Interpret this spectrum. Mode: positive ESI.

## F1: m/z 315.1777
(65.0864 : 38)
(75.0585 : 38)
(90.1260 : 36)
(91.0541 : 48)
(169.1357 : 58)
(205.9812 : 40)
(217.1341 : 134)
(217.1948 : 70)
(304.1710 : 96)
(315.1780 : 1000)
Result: Unassigned. RT 1578 s.

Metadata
Listed for the study as a whole: Synechococcus, environmental samples
MS platform: Q Exactive HF
Preparation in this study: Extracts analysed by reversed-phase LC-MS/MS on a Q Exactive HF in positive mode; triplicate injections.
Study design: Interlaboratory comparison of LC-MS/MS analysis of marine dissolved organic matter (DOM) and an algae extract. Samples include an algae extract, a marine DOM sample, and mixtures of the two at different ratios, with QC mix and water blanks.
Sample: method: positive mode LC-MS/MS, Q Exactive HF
Dataset: DOM Interlab-LCMS 2021 - Lab24
Tags: InterLab Study, DOM
